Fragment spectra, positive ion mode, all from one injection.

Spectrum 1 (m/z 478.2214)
Major [>50%] | 191.106 [C12H15O2+]
Moderate [10-50%] | 120.044 [C7H6NO+]	132.044 [C8H6NO+]	135.080 [C9H11O+]	150.055 [C8H8NO2+]	158.060 [C10H8NO+]	173.096 [C12H13O+]	176.070 [C10H10NO2+]	478.222 [C28H32NO6+ precursor]
Minor [<10%] | 69.070	107.049	130.065	138.055 [C7H8NO2+]	148.075 [C9H10NO+]	161.096 [C11H13O+]	189.091 [C12H13O2+]	192.110	194.081 [C10H12NO3+]	292.133	310.143 [C19H20NO3+]	323.163 [C21H23O3+]	442.200
Likely formula C28H31NO6 ([M+H]+, ion C28H32NO6+). Likely class: Benzene and substituted derivatives. Confidence 0.92. Elutes at 6.4 min.
Ranked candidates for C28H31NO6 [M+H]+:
CC(C)(c1ccc(OCC(O)CNc2ccccc2C(=O)O)cc1)c1ccc(OCC2CO2)cc1 (in silico), p=22%
something else, p=78%

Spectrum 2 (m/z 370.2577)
Major [>50%] | 67.054 [C5H7+]	81.070 [C6H9+]	93.070 [C7H9+]	95.085 [C7H11+]	107.085 [C8H11+]	109.101 [C8H13+]	119.085 [C9H11+]	121.101	147.065 [C6H11O4+]	173.132 [C13H17+]	275.200 [C18H27O2+ (loss of C2H9NO3)]	277.216 [C18H29O2+ (loss of C2H7NO3)]	293.211 [C18H29O3+ (loss of C2H7NO2)]
Moderate [10-50%] | 69.070 [C5H9+]	79.054 [C6H7+]	97.101 [C7H13+]	105.070 [C8H9+]	129.054 [C6H9O3+]	133.101	137.096 [C9H13O+]	147.117 [C11H15+]	151.111 [C10H15O+]
Likely formula C20H32O5 ([M+NH4]+, ion C20H36NO5+). Confidence 0.94. Elutes at 6.4 min.

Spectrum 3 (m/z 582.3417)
Major [>50%] | 266.154 [C18H20NO+]	564.331 [C34H46NO6+ (loss of H2O)]	582.344 [C34H48NO7+ precursor]
Moderate [10-50%] | 67.054 [C5H7+]	70.065 [C4H8N+]	81.070 [C6H9+]	95.085 [C7H11+]	137.059 [C8H9O2+]	150.055 [C8H8NO2+]	165.088	195.099	284.164 [C18H22NO2+]	291.196 [C18H27O3+]	292.155 [C16H22NO4+]	410.195 [C24H28NO5+]	411.191	428.206 [C24H30NO6+]	430.274 [C29H36NO2+]	446.216 [C24H32NO7+]	528.310 [C34H42NO4+ (loss of 3 H2O)]	546.321 [C34H44NO5+ (loss of 2 H2O)]	565.332
Precursor ion composition C34H48NO7+; no structure assigned. Elutes at 6.4 min.

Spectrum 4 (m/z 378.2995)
Major [>50%] | 72.081 [C4H10N+]	118.086 [C5H12NO2+]
Moderate [10-50%] | 69.070 [C5H9+]	81.070 [C6H9+]	261.221 [C18H29O+]	319.224
Minor [<10%] | 55.054 [C4H7+]	67.054 [C5H7+]	93.070 [C7H9+]	95.085 [C7H11+]	107.085 [C8H11+]	109.101 [C8H13+]	121.101	135.117 [C10H15+]	147.117 [C11H15+]	189.163 [C14H21+]	203.179 [C15H23+]	243.210 [C18H27+]	318.211	332.294 [C22H38NO+ (loss of CH2O2)]	361.320	378.303 [C23H40NO3+ precursor]
The ion is C23H40NO3+. Confidence 1.00. Elutes at 6.5 min.

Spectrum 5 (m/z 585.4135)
Major [>50%] | 293.210 [C18H29O3+]
Moderate [10-50%] | 81.070 [C6H9+]	109.065 [C7H9O+]	137.059 [C8H9O2+]	165.127 [C11H17O+]	273.184 [C18H25O2+]	275.200 [C18H27O2+]	294.214
Minor [<10%] | 67.054 [C5H7+]	79.054 [C6H7+]	83.085 [C6H11+]	93.070 [C7H9+]	95.049 [C6H7O+]	95.085 [C7H11+]	105.070 [C8H9+]	107.085 [C8H11+]	119.085 [C9H11+]	131.085 [C10H11+]	145.101 [C11H13+]	147.117 [C11H15+]	277.216 [C18H29O2+]	567.412
The ion is C36H57O6+. Confidence 0.96. Elutes at 6.5 min.

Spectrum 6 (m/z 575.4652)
Major [>50%] | 389.340 [C26H45O2+]	557.455 [C36H61O4+ (loss of H2O)]
Moderate [10-50%] | 67.054 [C5H7+]	69.070 [C5H9+]	71.085 [C5H11+]	81.070 [C6H9+]	83.085 [C6H11+]	93.070 [C7H9+]	95.085 [C7H11+]	97.101 [C7H13+]	107.085 [C8H11+]	109.101 [C8H13+]	119.085 [C9H11+]	121.101	125.096 [C8H13O+]	135.117 [C10H15+]	175.148 [C13H19+]	189.112 [C9H17O4+]	371.330 [C26H43O+]	390.344	461.362 [C29H49O4+]	575.468 [C36H63O5+ precursor]
Ion formula probably C36H63O5+. This ion alone may not settle the call. Confidence 0.63. Elutes at 6.5 min.

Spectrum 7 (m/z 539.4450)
Major [>50%] | 521.434 [C36H57O2+ (loss of H2O)]	539.445 [C36H59O3+ precursor]
Moderate [10-50%] | 67.054 [C5H7+]	81.070 [C6H9+]	95.085 [C7H11+]	109.101 [C8H13+]	145.101 [C11H13+]	187.148 [C14H19+]	199.148 [C15H19+]	201.163 [C15H21+]	503.424 [C36H55O+ (loss of 2 H2O)]	522.438
Minor [<10%] | 69.070 [C5H9+]	131.085 [C10H11+]	159.116 [C12H15+]	171.116 [C13H15+]	197.132 [C15H17+]	211.148 [C16H19+]	213.163 [C16H21+]	215.179 [C16H23+]	267.210 [C20H27+]	451.356 [C31H47O2+ (loss of C5H12O)]
Ion formula probably C36H59O3+. Confidence 0.78. Elutes at 6.5 min.

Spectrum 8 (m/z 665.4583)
Major [>50%] | 665.458 [C36H66NaO9+ precursor]
Moderate [10-50%] | 353.229 [C18H34NaO5+]
Minor [<10%] | 195.099 [C9H16NaO3+]	293.212	335.219 [C18H32NaO4+]	336.222	337.234 [C18H34NaO4+]	341.206	347.220	351.213 [C18H32NaO5+]	352.217	354.233	647.450 [C36H64NaO8+ (loss of H2O)]
Likely formula C36H66O9 ([M+Na]+, ion C36H66NaO9+). Likely class: Fatty Acyls. Confidence 0.93. Elutes at 6.5 min.

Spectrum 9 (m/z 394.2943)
Major [>50%] | 72.081 [C4H10N+]
Moderate [10-50%] | 71.085 [C5H11+]	81.070 [C6H9+]	95.085 [C7H11+]	99.080 [C6H11O+]	118.086 [C5H12NO2+]	135.117 [C10H15+]	179.143 [C12H19O+]	250.216	277.216 [C18H29O2+]	348.289 [C22H38NO2+ (loss of CH2O2)]
Minor [<10%] | 55.054 [C4H7+]	69.070 [C5H9+]	93.070 [C7H9+]	107.085 [C8H11+]	121.101	151.112 [C10H15O+]	161.132 [C12H17+]	296.222	349.292	376.284 [C23H38NO3+ (loss of H2O)]	394.297 [C23H40NO4+ precursor]
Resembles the [M+H]+ spectrum of FA 18:3 amide of norvaline (m/z 378.3003); the precursor differs by +O. Ion C23H40NO4+, neutral C23H39NO4. Suggests an extra oxygen (hydroxylated or oxidized form). The formula is firmer than the structure. Elutes at 6.6 min.

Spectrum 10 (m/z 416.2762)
Major [>50%] | 416.278 [C23H39NNaO4+ precursor]
Moderate [10-50%] | 188.055	317.208 [C18H30NaO3+ (loss of C5H9NO)]	375.213
Minor [<10%] | 81.070 [C6H9+]	84.044 [C4H6NO+]	102.055 [C4H8NO2+]	105.070 [C8H9+]	119.085 [C9H11+]	120.044 [C7H6NO+]	152.034 [C7H6NO3+]	159.116 [C12H15+]	173.132 [C13H17+]	210.112 [C11H16NO3+]	229.194 [C17H25+]	274.185	275.188 [C17H25NO2+•]	315.192 [C18H28NaO3+]	318.211	335.189	370.235 [C21H33NNaO3+ (loss of C2H6O)]	398.227
Likely formula C23H39NO4 ([M+Na]+, ion C23H39NNaO4+). Likely class: Carboxylic acids and derivatives. This ion alone may not settle the call. Confidence 0.91. Elutes at 6.6 min.

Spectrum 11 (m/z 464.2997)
Major [>50%] | 120.044 [C7H6NO+]	138.055 [C7H8NO2+]
Moderate [10-50%] | 67.054 [C5H7+]	71.085 [C5H11+]	81.070 [C6H9+]	83.085 [C6H11+]	95.085 [C7H11+]	97.101 [C7H13+]	99.080 [C6H11O+]	107.085 [C8H11+]	125.096 [C8H13O+]	188.070 [C11H10NO2+]	202.122 [C13H16NO+]	203.127 [C10H19O4+]	220.133 [C13H18NO2+]	277.216 [C18H29O2+]	292.154 [C16H22NO4+]	447.309
Minor [<10%] | 69.070 [C5H9+]	93.070 [C7H9+]	109.101 [C8H13+]	205.097
The ion is C26H42NO6+. Confidence 0.94. Elutes at 6.6 min.

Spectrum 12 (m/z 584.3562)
Major [>50%] | 268.169 [C18H22NO+]	566.346 [C34H48NO6+ (loss of H2O)]	584.356 [C34H50NO7+ precursor]
Moderate [10-50%] | 81.070 [C6H9+]	150.055 [C8H8NO2+]	256.133 [C16H18NO2+]	286.180 [C18H24NO2+]	292.154 [C16H22NO4+]	392.185	410.195 [C24H28NO5+]	428.206 [C24H30NO6+]	432.289 [C29H38NO2+]	446.216 [C24H32NO7+]	450.300 [C29H40NO3+]	468.310 [C29H42NO4+]	530.326 [C34H44NO4+ (loss of 3 H2O)]	548.336 [C34H46NO5+ (loss of 2 H2O)]	567.348
Minor [<10%] | 95.085 [C7H11+]	269.172	364.190 [C23H26NO3+]	512.315 [C34H42NO3+ (loss of H8O4)]
Ion formula probably C34H50NO7+. Confidence 0.77. Elutes at 6.7 min.

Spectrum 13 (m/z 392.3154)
Major [>50%] | 86.096 [C5H12N+]	132.102 [C6H14NO2+]
Moderate [10-50%] | 261.221 [C18H29O+]
Minor [<10%] | 69.070	81.070 [C6H9+]	93.070 [C7H9+]	95.085 [C7H11+]	107.085 [C8H11+]	109.101 [C8H13+]	121.101	133.105	135.117 [C10H15+]	149.023 [C8H5O3+]	149.132 [C11H17+]	163.148 [C12H19+]	177.163 [C13H21+]	243.210 [C18H27+]	346.310 [C23H40NO+ (loss of CH2O2)]	392.315 [C24H42NO3+ precursor]
Lipid FA 18:3 amide of leucine (C24H41NO3, [M+H]+), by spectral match. Elutes at 6.7 min.

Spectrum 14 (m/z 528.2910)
Major [>50%] | 528.291 [C28H43NNaO7+ precursor]
Moderate [10-50%] | 236.089 [C10H15NNaO4+]	315.192 [C18H28NaO3+]	468.271 [C26H39NNaO5+ (loss of C2H4O2)]
Minor [<10%] | 69.070 [C5H9+]	81.070	83.085	93.070	95.085	135.041 [C6H8NaO2+]	137.060	150.065	186.149 [C10H20NO2+]	193.070	245.114	293.211	316.196	377.320	469.276	487.229	510.324
Likely formula C28H43NO7 ([M+Na]+, ion C28H43NNaO7+). Confidence 0.96. Elutes at 6.7 min.
Ranked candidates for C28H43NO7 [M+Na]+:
CC(=O)OC(C)C=CC(=O)NC1CC(C)C(CC=C(C)C=CC2OC(C)(C)CC3(CO3)C2O)OC1C, p=13%
something else, p=87%

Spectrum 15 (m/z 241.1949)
Major [>50%] | 241.194 [C18H25+ precursor]
Moderate [10-50%] | 171.116 [C13H15+ (loss of C5H10)]	173.132 [C13H17+ (loss of C5H8)]	185.132 [C14H17+ (loss of C4H8)]	199.148 [C15H19+ (loss of C3H6)]
Minor [<10%] | 57.070 [C4H9+]	69.070 [C5H9+]	71.085 [C5H11+]	81.070 [C6H9+]	105.070 [C8H9+]	117.070 [C9H9+]	129.070 [C10H9+]	131.085 [C10H11+]	143.085 [C11H11+ (loss of C7H14)]	147.117 [C11H15+ (loss of C7H10)]	157.101 [C12H13+ (loss of C6H12)]	159.116 [C12H15+ (loss of C6H10)]	161.132 [C12H17+ (loss of C6H8)]	186.136	187.148 [C14H19+ (loss of C4H6)]	199.118	224.070
The ion is C18H25+. Confidence 0.99. Elutes at 6.7 min.

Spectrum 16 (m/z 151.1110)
Major [>50%] | 151.111 [C10H15O+ precursor]
Moderate [10-50%] | 81.033 [C5H5O+ (loss of C5H10)]	110.060
Minor [<10%] | 53.039 [C4H5+ (loss of C6H10O)]	57.070 [C4H9+ (loss of C6H6O)]	67.054 [C5H7+ (loss of C5H8O)]	69.070 [C5H9+ (loss of C5H6O)]	79.054 [C6H7+ (loss of C4H8O)]	81.070 [C6H9+ (loss of C4H6O)]	83.049 [C5H7O+ (loss of C5H8)]	91.054 [C7H7+ (loss of C3H8O)]	93.070 [C7H9+ (loss of C3H6O)]	95.049 [C6H7O+ (loss of C4H8)]	95.085 [C7H11+ (loss of C3H4O)]	105.070 [C8H9+ (loss of C2H6O)]	107.085 [C8H11+ (loss of C2H4O)]	109.065 [C7H9O+ (loss of C3H6)]	109.101 [C8H13+ (loss of C2H2O)]	111.020	111.080 [C7H11O+ (loss of C3H4)]	123.080 [C8H11O+ (loss of C2H4)]	133.101
The ion is C10H15O+. Confidence 1.00. Elutes at 6.7 min.

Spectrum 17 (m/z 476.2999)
Major [>50%] | 191.106 [C12H15O2+]
Moderate [10-50%] | 135.080 [C9H11O+]	173.096 [C12H13O+]
Minor [<10%] | 69.070 [C5H9+]	81.070	83.085	95.085	161.096	192.110	309.205 [C18H29O4+]	323.163
The ion is C27H42NO6+. Likely class: Benzene and substituted derivatives. Confidence 1.00. Elutes at 6.8 min.

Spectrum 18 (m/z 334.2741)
Major [>50%] | 69.070 [C5H9+]	190.122 [C12H16NO+]	192.138 [C12H18NO+]	316.263 [C21H34NO+ (loss of H2O)]	334.273 [C21H36NO2+ precursor]
Moderate [10-50%] | 57.070 [C4H9+]	67.054 [C5H7+]	81.070 [C6H9+]	82.029 [C4H4NO+]	83.085 [C6H11+]	93.070 [C7H9+]	95.085 [C7H11+]	107.085 [C8H11+]	109.101 [C8H13+]	121.101	151.111 [C10H15O+]	162.091 [C10H12NO+]	176.107 [C11H14NO+]	178.122 [C11H16NO+]	232.169 [C15H22NO+]	246.185 [C16H24NO+ (loss of C5H12O)]	277.216 [C18H29O2+ (loss of C3H7N)]
Likely formula C21H35NO2 ([M+H]+, ion C21H36NO2+). Confidence 0.83. Elutes at 6.8 min.

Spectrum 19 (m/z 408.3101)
Major [>50%] | 86.096 [C5H12N+]
Moderate [10-50%] | 71.085 [C5H11+]	132.102 [C6H14NO2+]	179.143 [C12H19O+]	277.216 [C18H29O2+]	362.304 [C23H40NO2+ (loss of CH2O2)]
Minor [<10%] | 69.070 [C5H9+]	81.070 [C6H9+]	93.070 [C7H9+]	95.085 [C7H11+]	99.080 [C6H11O+]	107.085 [C8H11+]	121.101	135.117 [C10H15+]	151.111 [C10H15O+]	161.132 [C12H17+]	259.205 [C18H27O+]	264.232 [C17H30NO+]	310.237	363.308	390.299	408.310 [C24H42NO4+ precursor]
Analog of FA 16:2 amide of leucine; mass difference +42.0106, +C2H2O. Likely C24H41NO4, observed as [M+H]+. The link is tentative. Elutes at 6.8 min.

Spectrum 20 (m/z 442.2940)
Major [>50%] | 120.081 [C8H10N+]
Moderate [10-50%] | 166.086 [C9H12NO2+]	179.143 [C12H19O+]	277.216 [C18H29O2+]	396.289 [C26H38NO2+ (loss of CH2O2)]
Minor [<10%] | 69.070 [C5H9+]	71.085 [C5H11+]	81.070 [C6H9+]	93.070 [C7H9+]	95.085 [C7H11+]	99.080 [C6H11O+]	107.085 [C8H11+]	121.101	135.117 [C10H15+]	150.055	151.111 [C10H15O+]	161.132 [C12H17+]	167.079	298.216	406.236	424.246	442.300
Level 3: related to FA 18:3 amide of phenylalanine, with +O (+15.9949 Da). That gives C27H39NO4 ([M+H]+). The link is tentative. Elutes at 6.8 min.

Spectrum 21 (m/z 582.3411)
Major [>50%] | 266.154 [C18H20NO+]	564.331 [C34H46NO6+ (loss of H2O)]	582.343 [C34H48NO7+ precursor]
Moderate [10-50%] | 67.054 [C5H7+]	71.085 [C5H11+]	81.070 [C6H9+]	87.044 [C4H7O2+]	89.060	93.070 [C7H9+]	95.085 [C7H11+]	133.086	137.060 [C8H9O2+]	150.055 [C8H8NO2+]	284.164 [C18H22NO2+]	291.195 [C18H27O3+]	292.155	410.194 [C24H28NO5+]	428.206 [C24H30NO6+]	430.273 [C29H36NO2+]	446.216 [C24H32NO7+]	528.310 [C34H42NO4+ (loss of 3 H2O)]	546.321 [C34H44NO5+ (loss of 2 H2O)]
Precursor ion composition C34H48NO7+; no structure assigned. Elutes at 6.9 min.

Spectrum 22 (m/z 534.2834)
Major [>50%] | 268.169 [C18H22NO+]	516.273 [C32H38NO5+ (loss of H2O)]	534.283 [C32H40NO6+ precursor]
Moderate [10-50%] | 107.049 [C7H7O+]	150.055 [C8H8NO2+]	159.080 [C11H11O+]	269.172	286.180 [C18H24NO2+]	378.133 [C22H20NO5+]	400.227 [C27H30NO2+]	418.237 [C27H32NO3+]	480.252 [C32H34NO3+ (loss of 3 H2O)]	493.254	498.262 [C32H36NO4+ (loss of 2 H2O)]	517.275
Minor [<10%] | 81.070 [C6H9+]	119.085 [C9H11+]	133.064 [C9H9O+]	396.145 [C22H22NO6+]	402.205 [C26H28NO3+]	481.258	499.265
The ion is C32H40NO6+. Confidence 0.96. Elutes at 7.0 min.

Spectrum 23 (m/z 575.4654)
Major [>50%] | 67.054 [C5H7+]	81.070 [C6H9+]	95.085 [C7H11+]	279.231 [C18H31O2+]
Moderate [10-50%] | 69.070 [C5H9+]	71.085 [C5H11+]	83.085 [C6H11+]	93.070 [C7H9+]	97.101 [C7H13+]	99.080 [C6H11O+]	107.085 [C8H11+]	109.101 [C8H13+]	121.101	123.117 [C9H15+]	133.101	135.117 [C10H15+]	137.132 [C10H17+]	147.117 [C11H15+]	149.132 [C11H17+]	173.132 [C13H17+]	261.221 [C18H29O+]	335.219
The ion is C36H63O5+. This ion alone may not settle the call. Confidence 0.97. Elutes at 7.0 min.

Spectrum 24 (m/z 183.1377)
Major [>50%] | 183.138 [C11H19O2+ precursor]
Moderate [10-50%] | 71.013 [C3H3O2+]	81.070 [C6H9+]	113.059 [C6H9O2+ (loss of C5H10)]	125.059 [C7H9O2+ (loss of C4H10)]	139.075 [C8H11O2+ (loss of C3H8)]
Minor [<10%] | 55.054 [C4H7+]	57.070 [C4H9+]	67.054 [C5H7+]	68.997 [C3HO2+]	69.070 [C5H9+]	95.085 [C7H11+ (loss of C4H8O2)]	97.065 [C6H9O+ (loss of C5H10O)]	97.101 [C7H13+ (loss of C4H6O2)]	99.044 [C5H7O2+ (loss of C6H12)]	127.075 [C7H11O2+ (loss of C4H8)]	141.054	142.050	142.086	165.091	166.086	167.070
The ion is C11H19O2+. Confidence 0.96. Elutes at 7.1 min.

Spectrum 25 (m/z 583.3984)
Major [>50%] | 137.059 [C8H9O2+]	291.195 [C18H27O3+]	293.210 [C18H29O3+]
Moderate [10-50%] | 79.054 [C6H7+]	81.070 [C6H9+]	93.070 [C7H9+]	107.085 [C8H11+]	109.065 [C7H9O+]	163.111 [C11H15O+]	165.127 [C11H17O+]	273.184 [C18H25O2+]	275.200 [C18H27O2+]
Minor [<10%] | 67.054 [C5H7+]	95.049 [C6H7O+]	95.085 [C7H11+]	119.085 [C9H11+]	121.101	135.117 [C10H15+]	145.101 [C11H13+]	266.153	292.198	294.214
The ion is C36H55O6+. Confidence 0.93. Elutes at 7.1 min.

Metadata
Sample origin: Alternaria
Acquired on: Q Exactive
Extract: ethyl acetate
Method: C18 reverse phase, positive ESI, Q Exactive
Material: fungal culture extract
Time: 3 weeks
Dataset: Chemical and Genetic Fungal Diversity
